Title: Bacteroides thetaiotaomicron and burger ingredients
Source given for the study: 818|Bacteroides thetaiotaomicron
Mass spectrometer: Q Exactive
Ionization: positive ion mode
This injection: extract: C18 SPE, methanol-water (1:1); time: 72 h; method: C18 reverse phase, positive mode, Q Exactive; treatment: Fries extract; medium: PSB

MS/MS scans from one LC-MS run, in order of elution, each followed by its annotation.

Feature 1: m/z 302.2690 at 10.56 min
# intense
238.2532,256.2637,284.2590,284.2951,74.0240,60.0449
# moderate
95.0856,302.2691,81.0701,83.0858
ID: Likely formula C17H35NO3 ([M+H]+, ion C17H36NO3+). (p = 1.00).
Structure candidates for C17H35NO3 [M+H]+, most likely first: CCCCCCCCCCCCCCC(O)C(N)C(=O)O (in silico) 0.13; CC(C)CCCCCCCCCCCC(O)C(N)C(=O)O (in silico) 0.05; something else 0.82
Fragment ions: 302.2691 = precursor; 284.2590 = C17H34NO2+ (loss of H2O); 256.2637 = C16H34NO+ (loss of CH2O2); 238.2532 = C16H32N+ (loss of CH2O2 + H2O); 95.0856 = C7H11+; 83.0858 = C6H11+; 81.0701 = C6H9+; 74.0240 = C2H4NO2+; 60.0449 = C2H6NO+

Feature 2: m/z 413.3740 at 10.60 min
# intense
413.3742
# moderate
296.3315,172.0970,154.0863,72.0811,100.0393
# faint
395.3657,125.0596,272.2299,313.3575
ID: Likely formula C24H48N2O3 ([M+H]+, ion C24H49N2O3+). (p = 0.99).
Structure candidates for C24H48N2O3 [M+H]+, most likely first: CCCCCCCCCCCCCCCCNCCCCNC(=O)CCC(=O)O (in silico) 0.21; something else 0.79
Fragment ions: 413.3742 = precursor; 313.3575 = C20H45N2+; 296.3315 = C20H42N+; 172.0970 = C8H14NO3+; 154.0863 = C8H12NO2+; 125.0596 = C7H9O2+; 100.0393 = C4H6NO2+; 72.0811 = C4H10N+

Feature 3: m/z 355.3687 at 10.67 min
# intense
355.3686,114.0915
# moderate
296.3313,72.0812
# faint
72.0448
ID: [M+H]+ of C22H46N2O; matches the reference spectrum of CCCCCCCCCCCCCCCCNCCCCNC(C)=O. Chain, branch and double-bond positions are not determined.
Fragment ions: 355.3686 = precursor; 296.3313 = C20H42N+ (loss of C2H5NO); 114.0915 = C6H12NO+; 72.0812 = C4H10N+; 72.0448 = C3H6NO+

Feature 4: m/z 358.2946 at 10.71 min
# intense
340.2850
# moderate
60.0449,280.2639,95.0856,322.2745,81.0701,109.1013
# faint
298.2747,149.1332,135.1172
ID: Composition C20H40NO4+; not identified further. (p = 0.99).
Fragment ions: 340.2850 = C20H38NO3+ (loss of H2O); 322.2745 = C20H36NO2+ (loss of 2 H2O); 298.2747 = C18H36NO2+ (loss of C2H4O2); 280.2639 = C18H34NO+ (loss of C2H6O3); 149.1332 = C11H17+; 135.1172 = C10H15+; 109.1013 = C8H13+; 95.0856 = C7H11+; 81.0701 = C6H9+; 60.0449 = C2H6NO+

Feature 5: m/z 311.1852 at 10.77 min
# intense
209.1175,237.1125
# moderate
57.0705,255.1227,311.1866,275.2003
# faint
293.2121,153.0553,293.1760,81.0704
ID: Composition C17H27O5+; not identified further. (p = 0.99).
Fragment ions: 311.1866 = precursor; 293.1760 = C17H25O4+ (loss of H2O); 255.1227 = C13H19O5+ (loss of C4H8); 237.1125 = C13H17O4+ (loss of C4H10O); 209.1175 = C12H17O3+; 153.0553 = C8H9O3+; 81.0704 = C6H9+; 57.0705 = C4H9+

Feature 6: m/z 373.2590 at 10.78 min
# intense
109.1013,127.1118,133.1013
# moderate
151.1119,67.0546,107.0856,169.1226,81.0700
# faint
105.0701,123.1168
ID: Composition C20H37O6+; not identified further. (p = 1.00).
Structure candidates, most likely first: verbalactone, CCCCCC1CC(O)CC(=O)OC(CCCCC)CC(O)CC(=O)O1 as [M+H]+ 0.09; 4-Hydroxy-10-methyl-2-oxecanone, CC1CCCCCC(O)CC(=O)O1 as [2M+H]+ 0.04; 4-hydroxy-6-(3-methylbutyl)oxan-2-one, CC(C)CCC1CC(O)CC(=O)O1 as [2M+H]+ 0.04; 4-hydroxy-6-pentyloxan-2-one, CCCCCC1CC(O)CC(=O)O1 as [2M+H]+ 0.03; something else 0.80
Fragment ions: 169.1226 = C10H17O2+; 151.1119 = C10H15O+; 133.1013 = C10H13+; 127.1118 = C8H15O+; 123.1168 = C9H15+; 109.1013 = C8H13+; 107.0856 = C8H11+; 105.0701 = C8H9+; 81.0700 = C6H9+; 67.0546 = C5H7+

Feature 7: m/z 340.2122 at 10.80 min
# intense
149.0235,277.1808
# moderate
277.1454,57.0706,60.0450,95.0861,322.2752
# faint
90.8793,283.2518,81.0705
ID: Likely formula C18H26O5 ([M+NH4]+, ion C18H30NO5+). (p = 0.90).
Fragment ions: 277.1808 = C17H25O3+ (loss of CH5NO2); 149.0235 = C8H5O3+; 95.0861 = C7H11+; 81.0705 = C6H9+; 57.0706 = C4H9+

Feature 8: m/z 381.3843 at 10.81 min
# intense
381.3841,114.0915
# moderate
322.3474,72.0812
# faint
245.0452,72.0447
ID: Likely formula C24H48N2O ([M+H]+, ion C24H49N2O+). (p = 0.99).
Structure candidates for C24H48N2O [M+H]+, most likely first: CCCCCCCCC=CCCCCCCCCNCCCCNC(C)=O (in silico) 0.16; something else 0.84
Fragment ions: 381.3841 = precursor; 322.3474 = C22H44N+ (loss of C2H5NO); 114.0915 = C6H12NO+; 72.0812 = C4H10N+; 72.0447 = C3H6NO+

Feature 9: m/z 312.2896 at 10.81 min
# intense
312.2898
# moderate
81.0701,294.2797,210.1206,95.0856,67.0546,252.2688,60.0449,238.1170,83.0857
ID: Composition C19H38NO2+; not identified further. (p = 0.99).
Fragment ions: 312.2898 = precursor; 294.2797 = C19H36NO+ (loss of H2O); 252.2688 = C17H34N+ (loss of C2H4O2); 95.0856 = C7H11+; 83.0857 = C6H11+; 81.0701 = C6H9+; 67.0546 = C5H7+; 60.0449 = C2H6NO+

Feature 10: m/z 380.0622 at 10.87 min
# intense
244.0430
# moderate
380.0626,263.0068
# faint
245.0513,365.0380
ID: No annotation.

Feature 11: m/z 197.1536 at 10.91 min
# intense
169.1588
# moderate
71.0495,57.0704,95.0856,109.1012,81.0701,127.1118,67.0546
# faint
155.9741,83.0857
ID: Composition C12H21O2+; not identified further. (p = 1.00).
Fragment ions: 169.1588 = C11H21O+ (loss of CO); 127.1118 = C8H15O+ (loss of C4H6O); 109.1012 = C8H13+ (loss of C4H8O2); 95.0856 = C7H11+; 83.0857 = C6H11+; 81.0701 = C6H9+; 71.0495 = C4H7O+; 67.0546 = C5H7+; 57.0704 = C4H9+

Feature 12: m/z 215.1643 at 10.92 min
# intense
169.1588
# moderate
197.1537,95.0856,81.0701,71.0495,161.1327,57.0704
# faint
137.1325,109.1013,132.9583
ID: Level 3: related to the [M+H-H2O]+ ion of Sebacic acid, O=C(O)CCCCCCCCC(=O)O, with +C2H6 (+30.0470 Da). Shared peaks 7, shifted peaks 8. Ion formula C12H23O3+. The link is tentative.
Fragment ions: 197.1537 = C12H21O2+ (loss of H2O); 169.1588 = C11H21O+ (loss of CH2O2); 161.1327 = C12H17+ (loss of 3 H2O); 137.1325 = C10H17+ (loss of C2H6O3); 109.1013 = C8H13+; 95.0856 = C7H11+; 81.0701 = C6H9+

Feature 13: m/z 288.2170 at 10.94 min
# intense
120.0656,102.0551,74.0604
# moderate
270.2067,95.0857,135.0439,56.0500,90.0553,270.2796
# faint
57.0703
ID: Composition C15H30NO4+; not identified further. Class: Carboxylic acids and derivatives. (p = 1.00).
Fragment ions: 270.2067 = C15H28NO3+ (loss of H2O); 135.0439 = C8H7O2+; 120.0656 = C4H10NO3+; 102.0551 = C4H8NO2+; 95.0857 = C7H11+; 90.0553 = C3H8NO2+; 74.0604 = C3H8NO+; 57.0703 = C4H9+; 56.0500 = C3H6N+

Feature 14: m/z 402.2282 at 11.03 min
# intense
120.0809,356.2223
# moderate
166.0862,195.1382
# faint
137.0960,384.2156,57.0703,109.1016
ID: Likely formula C23H31NO5 ([M+H]+, ion C23H32NO5+). (p = 0.86).
Fragment ions: 356.2223 = C22H30NO3+ (loss of CH2O2); 195.1382 = C12H19O2+; 166.0862 = C9H12NO2+; 137.0960 = C9H13O+; 120.0809 = C8H10N+; 109.1016 = C8H13+; 57.0703 = C4H9+

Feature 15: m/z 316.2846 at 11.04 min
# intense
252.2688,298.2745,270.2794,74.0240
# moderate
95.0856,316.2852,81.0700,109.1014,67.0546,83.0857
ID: Likely formula C18H37NO3 ([M+H]+, ion C18H38NO3+). (p = 0.97).
Structure candidates for C18H37NO3 [M+H]+, most likely first: 2-amino-3-hydroxyoctadecanoic acid, CCCCCCCCCCCCCCCC(O)C(N)C(=O)O 0.30; 2-amino-18-hydroxyoctadecanoic acid, NC(CCCCCCCCCCCCCCCCO)C(=O)O 0.11; 2-amino-12-hydroxyoctadecanoic acid, CCCCCCC(O)CCCCCCCCCC(N)C(=O)O 0.06; something else 0.53
Fragment ions: 316.2852 = precursor; 298.2745 = C18H36NO2+ (loss of H2O); 270.2794 = C17H36NO+ (loss of CH2O2); 252.2688 = C17H34N+ (loss of CH2O2 + H2O); 109.1014 = C8H13+; 95.0856 = C7H11+; 83.0857 = C6H11+; 81.0700 = C6H9+; 74.0240 = C2H4NO2+; 67.0546 = C5H7+

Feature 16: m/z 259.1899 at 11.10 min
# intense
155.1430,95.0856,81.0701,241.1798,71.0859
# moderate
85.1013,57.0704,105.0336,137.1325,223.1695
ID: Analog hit: FA 12:1;O | [M+H]+ | delta +44.0262 | +C2H4O. 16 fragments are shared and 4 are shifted. Likely C14H26O4, observed as [M+H]+. The scaffold is a hypothesis.
Fragment ions: 241.1798 = C14H25O3+ (loss of H2O); 223.1695 = C14H23O2+ (loss of 2 H2O); 155.1430 = C10H19O+; 137.1325 = C10H17+; 95.0856 = C7H11+; 81.0701 = C6H9+; 57.0704 = C4H9+

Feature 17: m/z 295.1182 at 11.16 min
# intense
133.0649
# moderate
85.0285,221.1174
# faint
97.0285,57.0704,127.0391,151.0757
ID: Composition C15H19O6+; not identified further. (p = 0.99).
Fragment ions: 221.1174 = C13H17O3+ (loss of C2H2O3); 151.0757 = C9H11O2+; 133.0649 = C9H9O+; 127.0391 = C6H7O3+; 97.0285 = C5H5O2+; 85.0285 = C4H5O2+; 57.0704 = C4H9+

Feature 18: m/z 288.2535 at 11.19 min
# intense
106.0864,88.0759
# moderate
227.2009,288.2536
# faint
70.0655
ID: Lauryl diethanolamide, C16H33NO3, [M+H]+, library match (level 2). SMILES CCCCCCCCCCCC(=O)N(CCO)CCO Branching and double-bond position are not determined by this spectrum.
Fragment ions: 288.2536 = precursor; 227.2009 = C14H27O2+ (loss of C2H7NO); 106.0864 = C4H12NO2+; 88.0759 = C4H10NO+; 70.0655 = C4H8N+

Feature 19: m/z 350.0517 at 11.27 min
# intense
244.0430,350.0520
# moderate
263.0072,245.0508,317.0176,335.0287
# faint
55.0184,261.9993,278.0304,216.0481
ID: Tentative composition C16H16NO4S2+. (p = 0.88).
Fragment ions: 350.0520 = precursor; 278.0304 = C13H12NO2S2+ (loss of C3H4O2); 263.0072 = C12H9NO2S2+•; 261.9993 = C12H8NO2S2+ (loss of C4H8O2); 245.0508 = C13H11NO2S+•; 244.0430 = C13H10NO2S+; 216.0481 = C12H10NOS+; 55.0184 = C3H3O+

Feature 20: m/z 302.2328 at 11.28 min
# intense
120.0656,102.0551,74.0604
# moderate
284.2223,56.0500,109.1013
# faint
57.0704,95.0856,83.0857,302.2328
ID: Likely formula C16H31NO4 ([M+H]+, ion C16H32NO4+). (p = 0.99).
Structure candidates for C16H31NO4 [M+H]+, most likely first: Thr-C12:0, CCCCCCCCCCCC(=O)NC(C(=O)O)C(C)O 0.21; something else 0.79
Fragment ions: 302.2328 = precursor; 284.2223 = C16H30NO3+ (loss of H2O); 120.0656 = C4H10NO3+; 109.1013 = C8H13+; 102.0551 = C4H8NO2+; 95.0856 = C7H11+; 83.0857 = C6H11+; 74.0604 = C3H8NO+; 57.0704 = C4H9+; 56.0500 = C3H6N+

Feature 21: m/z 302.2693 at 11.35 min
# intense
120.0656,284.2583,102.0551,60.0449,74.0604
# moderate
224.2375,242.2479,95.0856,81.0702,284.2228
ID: Level 3: related to the [M+H]+ ion of tridecanoylhomoserine, CCCCCCCCCCCCC(=O)NC(CCO)C(=O)O, with +H2 -O (-13.9793 Da). (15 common, 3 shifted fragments) So [M+H]+ of C17H35NO3. Suggests a carbonyl reduced to CH2. The scaffold is a hypothesis.
Fragment ions: 284.2583 = C17H34NO2+ (loss of H2O); 120.0656 = C4H10NO3+; 102.0551 = C4H8NO2+; 95.0856 = C7H11+; 81.0702 = C6H9+; 74.0604 = C3H8NO+; 60.0449 = C2H6NO+

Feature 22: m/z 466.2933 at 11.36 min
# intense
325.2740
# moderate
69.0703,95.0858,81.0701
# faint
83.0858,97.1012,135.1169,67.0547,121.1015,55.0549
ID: Fragments are those of a lysophosphatidylethanolamine. Mass fits LPE 17:1, C22H44NO7P, as [M+H]+. The chain is known only by its carbons and double bonds.
Fragment ions: 325.2740 = C20H37O3+; 135.1169 = C10H15+; 121.1015 = C9H13+; 97.1012 = C7H13+; 95.0858 = C7H11+; 83.0858 = C6H11+; 81.0701 = C6H9+; 69.0703 = C5H9+; 67.0547 = C5H7+; 55.0549 = C4H7+

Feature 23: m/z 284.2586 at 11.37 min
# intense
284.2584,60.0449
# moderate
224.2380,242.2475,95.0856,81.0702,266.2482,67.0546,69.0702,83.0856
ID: Composition C17H34NO2+; not identified further. (p = 1.00).
Fragment ions: 284.2584 = precursor; 266.2482 = C17H32NO+ (loss of H2O); 242.2475 = C15H32NO+ (loss of C2H2O); 224.2380 = C15H30N+ (loss of C2H4O2); 95.0856 = C7H11+; 83.0856 = C6H11+; 81.0702 = C6H9+; 69.0702 = C5H9+; 67.0546 = C5H7+; 60.0449 = C2H6NO+

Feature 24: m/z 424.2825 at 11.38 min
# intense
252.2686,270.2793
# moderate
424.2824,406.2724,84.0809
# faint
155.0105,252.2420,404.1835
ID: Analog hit: LPE O-16:1 | [M+H]+ | delta -14.0157 | -CH2. 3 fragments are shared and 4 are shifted. Likely C20H42NO6P, observed as [M+H]+. Likely change: one CH2 fewer (demethylated form or lower homolog).
Fragment ions: 424.2824 = precursor; 406.2724 = C20H41NO5P+ (loss of H2O); 270.2793 = C17H36NO+; 252.2686 = C17H34N+; 155.0105 = C3H8O5P+; 84.0809 = C5H10N+

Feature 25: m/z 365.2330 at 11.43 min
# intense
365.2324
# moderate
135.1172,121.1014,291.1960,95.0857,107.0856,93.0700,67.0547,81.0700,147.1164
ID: Composition C21H33O5+; not identified further. (p = 0.97).
Fragment ions: 365.2324 = precursor; 291.1960 = C18H27O3+ (loss of C3H6O2); 147.1164 = C11H15+; 135.1172 = C10H15+; 121.1014 = C9H13+; 107.0856 = C8H11+; 95.0857 = C7H11+; 93.0700 = C7H9+; 81.0700 = C6H9+; 67.0547 = C5H7+

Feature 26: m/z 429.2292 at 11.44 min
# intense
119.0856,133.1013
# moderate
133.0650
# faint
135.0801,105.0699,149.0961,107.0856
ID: Ion C23H30FN4O3+; neutral C23H26FN3O3, RDBE 12; structure open.
Fragment ions: 149.0961 = C10H13O+; 135.0801 = C9H11O+; 133.1013 = C10H13+; 133.0650 = C9H9O+; 119.0856 = C9H11+; 107.0856 = C8H11+; 105.0699 = C8H9+

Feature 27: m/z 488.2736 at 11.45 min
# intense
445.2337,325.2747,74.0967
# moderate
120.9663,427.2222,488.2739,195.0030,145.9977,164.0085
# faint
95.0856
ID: Likely formula C22H44NO7P ([M+Na]+, ion C22H44NNaO7P+). (p = 0.96).
Fragment ions: 488.2739 = precursor; 445.2337 = C20H39NaO7P+ (loss of C2H5N); 427.2222 = C20H37NaO6P+ (loss of C2H7NO); 325.2747 = C20H37O3+; 195.0030 = C3H9NaO6P+; 164.0085 = C2H8NNaO4P+; 145.9977 = C2H6NNaO3P+; 95.0856 = C7H11+; 74.0967 = C4H12N+

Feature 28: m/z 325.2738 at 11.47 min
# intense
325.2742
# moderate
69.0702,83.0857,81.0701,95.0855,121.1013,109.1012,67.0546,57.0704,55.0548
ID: Composition C20H37O3+; not identified further. (p = 1.00).
Fragment ions: 325.2742 = precursor; 121.1013 = C9H13+; 109.1012 = C8H13+; 95.0855 = C7H11+; 83.0857 = C6H11+; 81.0701 = C6H9+; 69.0702 = C5H9+; 67.0546 = C5H7+; 57.0704 = C4H9+; 55.0548 = C4H7+

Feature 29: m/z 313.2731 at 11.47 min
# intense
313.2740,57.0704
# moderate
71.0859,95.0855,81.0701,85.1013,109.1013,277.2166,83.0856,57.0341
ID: Composition C19H37O3+; not identified further. (p = 1.00).
Fragment ions: 313.2740 = precursor; 109.1013 = C8H13+; 95.0855 = C7H11+; 85.1013 = C6H13+; 83.0856 = C6H11+; 81.0701 = C6H9+; 71.0859 = C5H11+; 57.0704 = C4H9+; 57.0341 = C3H5O+

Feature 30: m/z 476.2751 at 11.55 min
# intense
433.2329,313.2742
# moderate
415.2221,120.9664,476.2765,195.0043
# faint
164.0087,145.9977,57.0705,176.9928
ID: [M+Na]+ of LPE 16:0, C21H44NO7P; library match, given at the level the spectrum supports.
Fragment ions: 476.2765 = precursor; 433.2329 = C19H39NaO7P+ (loss of C2H5N); 415.2221 = C19H37NaO6P+ (loss of C2H7NO); 313.2742 = C19H37O3+; 176.9928 = C3H7NaO5P+; 164.0087 = C2H8NNaO4P+; 145.9977 = C2H6NNaO3P+; 57.0705 = C4H9+
